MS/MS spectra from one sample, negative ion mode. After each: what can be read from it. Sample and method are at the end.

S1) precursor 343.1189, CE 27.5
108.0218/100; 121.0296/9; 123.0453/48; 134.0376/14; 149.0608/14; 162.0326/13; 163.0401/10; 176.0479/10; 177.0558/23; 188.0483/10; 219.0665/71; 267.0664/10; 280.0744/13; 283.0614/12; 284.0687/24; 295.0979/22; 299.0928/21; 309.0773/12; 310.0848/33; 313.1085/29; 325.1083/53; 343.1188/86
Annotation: The ion is C19H19O6-. Estimated probability 1.00.
Fragment ions: m/z 108.0218 C6H4O2-•; m/z 121.0296 C7H5O2-; m/z 123.0453 C7H7O2-; m/z 134.0376 C8H6O2-•; m/z 149.0608 C9H9O2-; m/z 162.0326 C9H6O3-•; m/z 163.0401 C9H7O3-; m/z 176.0479 C10H8O3-•; m/z 177.0558 C10H9O3-; m/z 219.0665 C12H11O4-; m/z 267.0664 C16H11O4- (C3H8O2 lost); m/z 280.0744 C17H12O4-•; m/z 283.0614 C16H11O5- (C3H8O lost); m/z 284.0687 C16H12O5-•; m/z 295.0979 C18H15O4- (CH4O2 lost); m/z 299.0928 C17H15O5- (C2H4O lost); m/z 309.0773 C18H13O5- (CH6O lost); m/z 310.0848 C18H14O5-•; m/z 313.1085 C18H17O5- (CH2O lost); m/z 325.1083 C19H17O5- (H2O lost); m/z 343.1188 C19H19O6- precursor

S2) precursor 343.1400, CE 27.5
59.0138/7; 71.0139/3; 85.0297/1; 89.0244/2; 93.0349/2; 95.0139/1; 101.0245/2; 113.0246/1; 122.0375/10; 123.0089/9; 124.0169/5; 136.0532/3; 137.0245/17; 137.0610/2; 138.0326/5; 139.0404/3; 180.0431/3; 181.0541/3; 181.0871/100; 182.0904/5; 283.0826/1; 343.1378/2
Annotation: Ion C16H23O8-, likely [M-H]- of C16H24O8; structure open. Estimated probability 0.97.
Fragment ions: m/z 59.0138 C2H3O2-; m/z 137.0245 C7H5O3-; m/z 181.0871 C10H13O3-; m/z 343.1378 C16H23O8- precursor
Structure candidates for C16H24O8 [M-H]-, most likely first: CC(O)CCc1ccc(OC2OC(CO)C(O)C(O)C2O)c(O)c1 (in silico), p=9%; CC(O)CCc1ccc(O)c(OC2OC(CO)C(O)C(O)C2O)c1 (in silico), p=8%; something else, p=83%

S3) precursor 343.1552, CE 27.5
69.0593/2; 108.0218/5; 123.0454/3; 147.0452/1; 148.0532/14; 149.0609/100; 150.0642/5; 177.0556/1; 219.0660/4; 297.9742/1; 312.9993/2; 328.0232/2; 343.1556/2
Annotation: Ion C20H23O5-, likely [M-H]- of C20H24O5; structure open. Estimated probability 0.95.
Fragment ions: m/z 148.0532 C9H8O2-•; m/z 149.0609 C9H9O2-; m/z 219.0660 C12H11O4-; m/z 343.1556 C20H23O5- precursor

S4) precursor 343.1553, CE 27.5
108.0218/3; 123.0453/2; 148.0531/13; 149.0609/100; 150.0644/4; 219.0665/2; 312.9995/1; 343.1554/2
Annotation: Ion C20H23O5-, likely [M-H]- of C20H24O5; structure open. Estimated probability 0.95.
Fragment ions: m/z 148.0531 C9H8O2-•; m/z 149.0609 C9H9O2-; m/z 343.1554 C20H23O5- precursor

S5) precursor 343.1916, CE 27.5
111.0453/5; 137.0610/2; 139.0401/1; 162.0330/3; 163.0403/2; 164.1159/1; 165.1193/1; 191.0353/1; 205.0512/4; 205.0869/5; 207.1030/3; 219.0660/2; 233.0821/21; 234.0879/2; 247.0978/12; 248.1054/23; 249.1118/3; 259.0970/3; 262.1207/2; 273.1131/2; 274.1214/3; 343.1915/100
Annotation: Ion C21H27O4-, likely [M-H]- of C21H28O4; structure open. Estimated probability 0.99.
Fragment ions: m/z 111.0453 C6H7O2-; m/z 137.0610 C8H9O2-; m/z 139.0401 C7H7O3-; m/z 162.0330 C9H6O3-•; m/z 163.0403 C9H7O3-; m/z 191.0353 C10H7O4-; m/z 205.0512 C11H9O4-; m/z 205.0869 C12H13O3-; m/z 207.1030 C12H15O3-; m/z 219.0660 C12H11O4-; m/z 233.0821 C13H13O4-; m/z 247.0978 C14H15O4- (C7H12 lost); m/z 248.1054 C14H16O4-•; m/z 259.0970 C15H15O4- (C6H12 lost); m/z 273.1131 C16H17O4- (C5H10 lost); m/z 274.1214 C16H18O4-•; m/z 343.1915 C21H27O4- precursor
Structure candidates for C21H28O4 [M-H]-, most likely first: C=C(C)C1CC23C(=O)C(C(=O)C(C)C)=C(O)C(C)(CC2C1(C)C)C3=O, p=21%; CC(C)=CCC1(C)C(=O)C(C(=O)C(C)C)=C(O)C2=C1OC(C)(C)C=C2, p=15%; Petiolin K, Cc1c(O)c(C(=O)C(C)C)c2c3c1OC(C)(C)C1CCC(C)(CC31)O2, p=9%; something else, p=55%

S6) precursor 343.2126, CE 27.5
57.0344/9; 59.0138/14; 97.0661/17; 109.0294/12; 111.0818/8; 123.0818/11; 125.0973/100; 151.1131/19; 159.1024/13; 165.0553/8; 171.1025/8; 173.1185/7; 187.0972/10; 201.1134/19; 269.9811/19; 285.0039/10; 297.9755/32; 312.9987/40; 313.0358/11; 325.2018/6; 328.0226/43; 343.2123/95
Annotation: The ion is C18H31O6-. Estimated probability 0.98.
Fragment ions: m/z 57.0344 C3H5O-; m/z 59.0138 C2H3O2-; m/z 97.0661 C6H9O-; m/z 109.0294 C6H5O2-; m/z 111.0818 C7H11O-; m/z 123.0818 C8H11O-; m/z 125.0973 C8H13O-; m/z 151.1131 C10H15O-; m/z 159.1024 C8H15O3-; m/z 165.0553 C9H9O3-; m/z 171.1025 C9H15O3-; m/z 173.1185 C9H17O3-; m/z 187.0972 C9H15O4-; m/z 201.1134 C10H17O4-; m/z 325.2018 C18H29O5- (H2O lost); m/z 343.2123 C18H31O6- precursor

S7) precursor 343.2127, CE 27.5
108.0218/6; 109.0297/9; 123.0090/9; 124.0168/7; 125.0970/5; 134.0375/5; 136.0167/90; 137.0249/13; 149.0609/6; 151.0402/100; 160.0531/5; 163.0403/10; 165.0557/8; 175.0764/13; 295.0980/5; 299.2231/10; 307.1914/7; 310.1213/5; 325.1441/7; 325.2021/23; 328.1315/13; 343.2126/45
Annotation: The ion is C18H31O6-. Estimated probability 0.99.
Fragment ions: m/z 109.0297 C6H5O2-; m/z 125.0970 C8H13O-; m/z 136.0167 C7H4O3-•; m/z 137.0249 C7H5O3-; m/z 149.0609 C9H9O2-; m/z 151.0402 C8H7O3-; m/z 163.0403 C9H7O3-; m/z 165.0557 C9H9O3-; m/z 175.0764 C11H11O2-; m/z 299.2231 C17H31O4- (CO2 lost); m/z 307.1914 C18H27O4- (2 H2O lost); m/z 325.2021 C18H29O5- (H2O lost); m/z 343.2126 C18H31O6- precursor

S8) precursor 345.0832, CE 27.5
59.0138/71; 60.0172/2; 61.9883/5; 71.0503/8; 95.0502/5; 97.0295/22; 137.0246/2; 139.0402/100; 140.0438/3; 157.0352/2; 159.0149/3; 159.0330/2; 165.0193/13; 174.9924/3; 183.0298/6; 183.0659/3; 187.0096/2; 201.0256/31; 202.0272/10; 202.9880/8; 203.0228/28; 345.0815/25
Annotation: Ion C14H17O10-, likely [M-H]- of C14H18O10; structure open. Estimated probability 0.92.
Fragment ions: m/z 59.0138 C2H3O2-; m/z 71.0503 C4H7O-; m/z 95.0502 C6H7O-; m/z 97.0295 C5H5O2-; m/z 139.0402 C7H7O3-; m/z 165.0193 C8H5O4-; m/z 183.0298 C8H7O5-; m/z 201.0256 C4H9O9-; m/z 345.0815 C14H17O10- precursor

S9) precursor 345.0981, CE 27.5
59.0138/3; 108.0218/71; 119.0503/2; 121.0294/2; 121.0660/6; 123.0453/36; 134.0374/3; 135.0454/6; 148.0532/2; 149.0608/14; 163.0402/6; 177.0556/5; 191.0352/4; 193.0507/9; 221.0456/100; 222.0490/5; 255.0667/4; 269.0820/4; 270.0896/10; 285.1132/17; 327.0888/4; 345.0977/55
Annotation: The ion is C18H17O7-. Estimated probability 0.98.
Fragment ions: m/z 108.0218 C6H4O2-•; m/z 121.0660 C8H9O-; m/z 123.0453 C7H7O2-; m/z 135.0454 C8H7O2-; m/z 149.0608 C9H9O2-; m/z 163.0402 C9H7O3-; m/z 177.0556 C10H9O3-; m/z 193.0507 C10H9O4-; m/z 221.0456 C11H9O5-; m/z 255.0667 C15H11O4- (C3H6O3 lost); m/z 345.0977 C18H17O7- precursor

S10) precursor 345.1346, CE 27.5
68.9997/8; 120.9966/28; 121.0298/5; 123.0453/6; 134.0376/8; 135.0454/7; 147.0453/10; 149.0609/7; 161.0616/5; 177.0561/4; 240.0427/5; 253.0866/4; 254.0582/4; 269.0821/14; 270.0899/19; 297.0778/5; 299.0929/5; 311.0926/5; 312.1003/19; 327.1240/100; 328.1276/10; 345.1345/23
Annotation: The ion is C19H21O6-. Estimated probability 1.00.
Fragment ions: m/z 121.0298 C7H5O2-; m/z 123.0453 C7H7O2-; m/z 135.0454 C8H7O2-; m/z 147.0453 C9H7O2-; m/z 149.0609 C9H9O2-; m/z 161.0616 C10H9O2-; m/z 177.0561 C10H9O3-; m/z 253.0866 C16H13O3- (C3H8O3 lost); m/z 269.0821 C16H13O4- (C3H8O2 lost); m/z 270.0899 C16H14O4-•; m/z 297.0778 C17H13O5- (C2H8O lost); m/z 299.0929 C17H15O5- (C2H6O lost); m/z 311.0926 C18H15O5- (CH6O lost); m/z 312.1003 C18H16O5-•; m/z 327.1240 C19H19O5- (H2O lost); m/z 345.1345 C19H21O6- precursor

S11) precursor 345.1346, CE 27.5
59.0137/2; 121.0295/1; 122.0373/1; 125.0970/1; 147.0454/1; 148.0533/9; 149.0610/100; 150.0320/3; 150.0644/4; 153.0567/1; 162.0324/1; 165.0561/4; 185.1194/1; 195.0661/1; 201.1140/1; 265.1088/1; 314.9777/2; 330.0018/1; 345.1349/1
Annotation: The ion is C19H21O6-. Estimated probability 1.00.
Fragment ions: m/z 149.0610 C9H9O2-; m/z 165.0561 C9H9O3-; m/z 345.1349 C19H21O6- precursor

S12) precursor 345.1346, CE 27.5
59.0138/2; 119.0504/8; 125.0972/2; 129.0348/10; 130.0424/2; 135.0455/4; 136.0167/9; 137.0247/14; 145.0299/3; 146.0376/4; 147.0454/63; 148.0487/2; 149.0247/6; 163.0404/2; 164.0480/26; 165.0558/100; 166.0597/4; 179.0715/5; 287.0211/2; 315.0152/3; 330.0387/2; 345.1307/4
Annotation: The ion is C19H21O6-. Estimated probability 1.00.
Fragment ions: m/z 119.0504 C8H7O-; m/z 129.0348 C9H5O-; m/z 135.0455 C8H7O2-; m/z 137.0247 C7H5O3-; m/z 147.0454 C9H7O2-; m/z 149.0247 C8H5O3-; m/z 164.0480 C9H8O3-•; m/z 165.0558 C9H9O3-; m/z 179.0715 C10H11O3-; m/z 345.1307 C19H21O6- precursor

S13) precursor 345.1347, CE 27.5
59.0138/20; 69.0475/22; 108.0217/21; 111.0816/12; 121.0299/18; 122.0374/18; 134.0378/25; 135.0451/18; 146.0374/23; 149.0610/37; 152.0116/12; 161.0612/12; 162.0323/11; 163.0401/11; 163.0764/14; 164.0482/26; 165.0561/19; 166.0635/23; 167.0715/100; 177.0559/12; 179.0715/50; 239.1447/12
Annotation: The ion is C19H21O6-. Estimated probability 1.00.
Fragment ions: m/z 59.0138 C2H3O2-; m/z 108.0217 C6H4O2-•; m/z 111.0816 C7H11O-; m/z 121.0299 C7H5O2-; m/z 122.0374 C7H6O2-•; m/z 134.0378 C8H6O2-•; m/z 135.0451 C8H7O2-; m/z 146.0374 C9H6O2-•; m/z 149.0610 C9H9O2-; m/z 152.0116 C7H4O4-•; m/z 161.0612 C10H9O2-; m/z 162.0323 C9H6O3-•; m/z 163.0401 C9H7O3-; m/z 163.0764 C10H11O2-; m/z 164.0482 C9H8O3-•; m/z 165.0561 C9H9O3-; m/z 166.0635 C9H10O3-•; m/z 167.0715 C9H11O3-; m/z 177.0559 C10H9O3-; m/z 179.0715 C10H11O3-; m/z 239.1447 C17H19O-

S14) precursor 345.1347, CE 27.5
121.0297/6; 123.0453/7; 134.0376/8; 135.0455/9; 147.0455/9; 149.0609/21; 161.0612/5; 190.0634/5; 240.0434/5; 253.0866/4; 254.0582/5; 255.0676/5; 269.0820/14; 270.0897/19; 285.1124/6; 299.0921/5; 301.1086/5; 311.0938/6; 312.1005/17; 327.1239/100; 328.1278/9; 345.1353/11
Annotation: The ion is C19H21O6-. Estimated probability 1.00.
Fragment ions: m/z 121.0297 C7H5O2-; m/z 123.0453 C7H7O2-; m/z 135.0455 C8H7O2-; m/z 147.0455 C9H7O2-; m/z 149.0609 C9H9O2-; m/z 161.0612 C10H9O2-; m/z 253.0866 C16H13O3- (C3H8O3 lost); m/z 255.0676 C15H11O4- (C4H10O2 lost); m/z 269.0820 C16H13O4- (C3H8O2 lost); m/z 270.0897 C16H14O4-•; m/z 299.0921 C17H15O5- (C2H6O lost); m/z 301.1086 C17H17O5- (C2H4O lost); m/z 311.0938 C18H15O5- (CH6O lost); m/z 312.1005 C18H16O5-•; m/z 327.1239 C19H19O5- (H2O lost); m/z 345.1353 C19H21O6- precursor

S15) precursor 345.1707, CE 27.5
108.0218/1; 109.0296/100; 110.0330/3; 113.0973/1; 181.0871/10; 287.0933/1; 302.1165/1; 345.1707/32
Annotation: Ion C20H25O5-, likely [M-H]- of C20H26O5; structure open. Estimated probability 0.86.
Fragment ions: m/z 109.0296 C6H5O2-; m/z 181.0871 C10H13O3-; m/z 345.1707 C20H25O5- precursor

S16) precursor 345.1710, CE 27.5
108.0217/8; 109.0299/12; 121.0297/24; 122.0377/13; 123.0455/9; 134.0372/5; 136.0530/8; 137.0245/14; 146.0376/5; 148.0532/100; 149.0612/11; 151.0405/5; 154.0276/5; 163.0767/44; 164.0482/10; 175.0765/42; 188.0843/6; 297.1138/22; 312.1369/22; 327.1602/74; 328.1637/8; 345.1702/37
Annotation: Ion C20H25O5-, likely [M-H]- of C20H26O5; structure open. Likely class: Dibenzylbutane lignans. Estimated probability 1.00.
Fragment ions: m/z 109.0299 C6H5O2-; m/z 121.0297 C7H5O2-; m/z 122.0377 C7H6O2-•; m/z 123.0455 C7H7O2-; m/z 137.0245 C7H5O3-; m/z 148.0532 C9H8O2-•; m/z 149.0612 C9H9O2-; m/z 151.0405 C8H7O3-; m/z 163.0767 C10H11O2-; m/z 164.0482 C9H8O3-•; m/z 175.0765 C11H11O2-; m/z 297.1138 C18H17O4- (C2H8O lost); m/z 312.1369 C19H20O4-•; m/z 327.1602 C20H23O4- (H2O lost); m/z 345.1702 C20H25O5- precursor
Structure candidates for C20H26O5 [M-H]-, most likely first: COc1cc(CC(C)C(C)C(O)c2ccc(O)c(OC)c2)ccc1O, p=12%; something else, p=88%

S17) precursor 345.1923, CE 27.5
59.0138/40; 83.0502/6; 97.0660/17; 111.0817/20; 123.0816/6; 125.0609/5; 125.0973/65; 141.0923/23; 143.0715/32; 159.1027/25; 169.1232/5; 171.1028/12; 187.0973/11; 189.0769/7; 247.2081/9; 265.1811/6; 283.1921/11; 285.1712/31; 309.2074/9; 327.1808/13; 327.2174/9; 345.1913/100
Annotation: The ion is C17H29O7-. Estimated probability 0.99.
Fragment ions: m/z 59.0138 C2H3O2-; m/z 83.0502 C5H7O-; m/z 97.0660 C6H9O-; m/z 111.0817 C7H11O-; m/z 123.0816 C8H11O-; m/z 125.0609 C7H9O2-; m/z 125.0973 C8H13O-; m/z 141.0923 C8H13O2-; m/z 143.0715 C7H11O3-; m/z 159.1027 C8H15O3-; m/z 169.1232 C10H17O2-; m/z 171.1028 C9H15O3-; m/z 187.0973 C9H15O4-; m/z 189.0769 C8H13O5-; m/z 265.1811 C16H25O3- (CH4O4 lost); m/z 283.1921 C16H27O4- (CH2O3 lost); m/z 285.1712 C15H25O5- (C2H4O2 lost); m/z 327.1808 C17H27O6- (H2O lost); m/z 345.1913 C17H29O7- precursor

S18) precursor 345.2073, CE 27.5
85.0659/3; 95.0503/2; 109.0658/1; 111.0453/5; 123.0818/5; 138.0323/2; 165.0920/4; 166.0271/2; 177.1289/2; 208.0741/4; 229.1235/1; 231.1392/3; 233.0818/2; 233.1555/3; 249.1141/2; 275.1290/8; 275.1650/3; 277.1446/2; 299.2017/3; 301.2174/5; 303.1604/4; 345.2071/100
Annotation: The ion is C21H29O4-. Estimated probability 1.00.
Fragment ions: m/z 85.0659 C5H9O-; m/z 95.0503 C6H7O-; m/z 109.0658 C7H9O-; m/z 111.0453 C6H7O2-; m/z 123.0818 C8H11O-; m/z 138.0323 C7H6O3-•; m/z 165.0920 C10H13O2-; m/z 166.0271 C8H6O4-•; m/z 177.1289 C12H17O-; m/z 208.0741 C11H12O4-•; m/z 229.1235 C15H17O2-; m/z 231.1392 C15H19O2-; m/z 233.0818 C13H13O4-; m/z 233.1555 C15H21O2-; m/z 249.1141 C14H17O4- (C7H12 lost); m/z 275.1290 C16H19O4- (C5H10 lost); m/z 275.1650 C17H23O3- (C4H6O lost); m/z 277.1446 C16H21O4- (C5H8 lost); m/z 299.2017 C20H27O2- (CH2O2 lost); m/z 301.2174 C20H29O2- (CO2 lost); m/z 303.1604 C18H23O4- (C3H6 lost); m/z 345.2071 C21H29O4- precursor

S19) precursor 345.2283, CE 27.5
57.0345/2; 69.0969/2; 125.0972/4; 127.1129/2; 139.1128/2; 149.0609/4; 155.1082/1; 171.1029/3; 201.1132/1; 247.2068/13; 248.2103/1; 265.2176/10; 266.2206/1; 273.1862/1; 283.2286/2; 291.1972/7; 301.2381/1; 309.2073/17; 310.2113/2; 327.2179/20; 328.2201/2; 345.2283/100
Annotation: Ion C18H33O6-, likely [M-H]- of C18H34O6; structure open. Likely class: Fatty Acyls. Estimated probability 0.97.
Fragment ions: m/z 57.0345 C3H5O-; m/z 125.0972 C8H13O-; m/z 127.1129 C8H15O-; m/z 139.1128 C9H15O-; m/z 149.0609 C9H9O2-; m/z 155.1082 C9H15O2-; m/z 171.1029 C9H15O3-; m/z 201.1132 C10H17O4-; m/z 247.2068 C17H27O- (CH6O5 lost); m/z 265.2176 C17H29O2- (CH4O4 lost); m/z 273.1862 C18H25O2- (H8O4 lost); m/z 283.2286 C17H31O3- (CH2O3 lost); m/z 291.1972 C18H27O3- (3 H2O lost); m/z 301.2381 C17H33O4- (CO2 lost); m/z 309.2073 C18H29O4- (2 H2O lost); m/z 327.2179 C18H31O5- (H2O lost); m/z 345.2283 C18H33O6- precursor
Structure candidates for C18H34O6 [M-H]-, most likely first: Phloionic acid, O=C(O)CCCCCCCC(O)C(O)CCCCCCCC(=O)O, p=30%; O=C(O)CCCCCCCCC(O)C(O)CCCCCCC(=O)O (in silico), p=3%; something else, p=67%

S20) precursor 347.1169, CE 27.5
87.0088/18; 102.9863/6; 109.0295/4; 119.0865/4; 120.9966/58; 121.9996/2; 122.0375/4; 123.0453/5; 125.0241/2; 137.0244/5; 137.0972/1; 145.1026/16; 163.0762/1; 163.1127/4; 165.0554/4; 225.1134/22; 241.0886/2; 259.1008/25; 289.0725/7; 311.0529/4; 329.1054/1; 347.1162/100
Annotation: The ion is C15H23O7S-. Estimated probability 1.00.
Fragment ions: m/z 87.0088 C3H3O3-; m/z 102.9863 C3H3O2S-; m/z 109.0295 C6H5O2-; m/z 119.0865 C9H11-; m/z 120.9966 C3H5O3S-; m/z 123.0453 C7H7O2-; m/z 125.0241 C6H5O3-; m/z 137.0244 C7H5O3-; m/z 145.1026 C11H13-; m/z 163.1127 C11H15O-; m/z 165.0554 C9H9O3-; m/z 225.1134 C12H17O4-; m/z 259.1008 C12H19O4S- (C3H4O3 lost); m/z 347.1162 C15H23O7S- precursor

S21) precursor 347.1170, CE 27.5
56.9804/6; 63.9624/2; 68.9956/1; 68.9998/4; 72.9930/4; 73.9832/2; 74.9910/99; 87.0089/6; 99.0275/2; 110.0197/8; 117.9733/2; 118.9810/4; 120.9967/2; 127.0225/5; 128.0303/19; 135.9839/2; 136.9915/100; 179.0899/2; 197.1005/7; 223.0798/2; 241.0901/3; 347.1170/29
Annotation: Formula only (level 4): C15H24O7S, [M-H]-.
Fragment ions: m/z 56.9804 C2HS-; m/z 74.9910 C2H3OS-; m/z 87.0089 C3H3O3-; m/z 118.9810 C3H3O3S-; m/z 127.0225 C6H7OS-; m/z 136.9915 C3H5O4S-; m/z 197.1005 C11H17OS-; m/z 347.1170 C15H23O7S- precursor

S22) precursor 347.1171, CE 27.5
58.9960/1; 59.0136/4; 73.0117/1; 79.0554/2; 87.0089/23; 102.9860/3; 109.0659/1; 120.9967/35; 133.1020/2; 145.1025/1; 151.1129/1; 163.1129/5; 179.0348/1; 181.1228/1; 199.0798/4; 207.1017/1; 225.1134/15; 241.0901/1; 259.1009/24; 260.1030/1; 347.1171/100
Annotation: The ion is C15H23O7S-. Estimated probability 1.00.
Fragment ions: m/z 59.0136 C2H3O2-; m/z 79.0554 C6H7-; m/z 87.0089 C3H3O3-; m/z 102.9860 C3H3O2S-; m/z 120.9967 C3H5O3S-; m/z 133.1020 C10H13-; m/z 145.1025 C11H13-; m/z 163.1129 C11H15O-; m/z 199.0798 C10H15O2S-; m/z 225.1134 C12H17O4-; m/z 259.1009 C12H19O4S- (C3H4O3 lost); m/z 347.1171 C15H23O7S- precursor

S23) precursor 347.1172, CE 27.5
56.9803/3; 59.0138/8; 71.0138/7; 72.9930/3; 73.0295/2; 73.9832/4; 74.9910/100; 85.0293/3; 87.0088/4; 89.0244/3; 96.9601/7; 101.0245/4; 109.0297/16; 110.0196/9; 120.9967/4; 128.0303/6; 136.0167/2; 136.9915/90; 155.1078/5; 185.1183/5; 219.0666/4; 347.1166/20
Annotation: Ion C15H23O7S-; neutral C15H24O7S, RDBE 4; structure open.
Fragment ions: m/z 59.0138 C2H3O2-; m/z 71.0138 C3H3O2-; m/z 74.9910 C2H3OS-; m/z 87.0088 C3H3O3-; m/z 96.9601 HO4S-; m/z 109.0297 C6H5O2-; m/z 136.9915 C3H5O4S-; m/z 155.1078 C9H15O2-; m/z 185.1183 C10H17O3-; m/z 219.0666 C12H11O4-; m/z 347.1166 C15H23O7S- precursor

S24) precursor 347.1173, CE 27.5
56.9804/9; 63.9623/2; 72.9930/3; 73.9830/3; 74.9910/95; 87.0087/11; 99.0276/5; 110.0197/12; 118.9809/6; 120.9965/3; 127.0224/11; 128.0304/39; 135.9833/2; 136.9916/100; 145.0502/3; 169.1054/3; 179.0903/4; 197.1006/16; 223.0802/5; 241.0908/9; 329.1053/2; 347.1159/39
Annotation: Level 4: C15H24O7S | [M-H]-.
Fragment ions: m/z 56.9804 C2HS-; m/z 74.9910 C2H3OS-; m/z 87.0087 C3H3O3-; m/z 99.0276 C5H7S-; m/z 110.0197 C6H6S-•; m/z 118.9809 C3H3O3S-; m/z 127.0224 C6H7OS-; m/z 136.9916 C3H5O4S-; m/z 197.1006 C11H17OS-; m/z 223.0802 C12H15O2S-; m/z 241.0908 C12H17O3S-; m/z 347.1159 C15H23O7S- precursor

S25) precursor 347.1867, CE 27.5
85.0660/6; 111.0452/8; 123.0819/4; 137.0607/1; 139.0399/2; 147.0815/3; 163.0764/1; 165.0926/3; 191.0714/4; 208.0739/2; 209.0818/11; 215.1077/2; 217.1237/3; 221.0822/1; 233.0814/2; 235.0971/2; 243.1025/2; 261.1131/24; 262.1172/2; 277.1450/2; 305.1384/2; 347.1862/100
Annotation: The ion is C20H27O5-. Estimated probability 1.00.
Fragment ions: m/z 85.0660 C5H9O-; m/z 111.0452 C6H7O2-; m/z 123.0819 C8H11O-; m/z 137.0607 C8H9O2-; m/z 139.0399 C7H7O3-; m/z 147.0815 C10H11O-; m/z 163.0764 C10H11O2-; m/z 165.0926 C10H13O2-; m/z 191.0714 C11H11O3-; m/z 209.0818 C11H13O4-; m/z 215.1077 C14H15O2-; m/z 217.1237 C14H17O2-; m/z 221.0822 C12H13O4-; m/z 233.0814 C13H13O4-; m/z 235.0971 C13H15O4-; m/z 243.1025 C15H15O3-; m/z 261.1131 C15H17O4- (C5H10O lost); m/z 277.1450 C16H21O4- (C4H6O lost); m/z 347.1862 C20H27O5- precursor

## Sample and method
Species named by the depositors: Callistemon rigidus
Acquired on: Q Exactive
Title: Reference metabolome of Callistemon rigidus, several tissues, redundant spectra removed
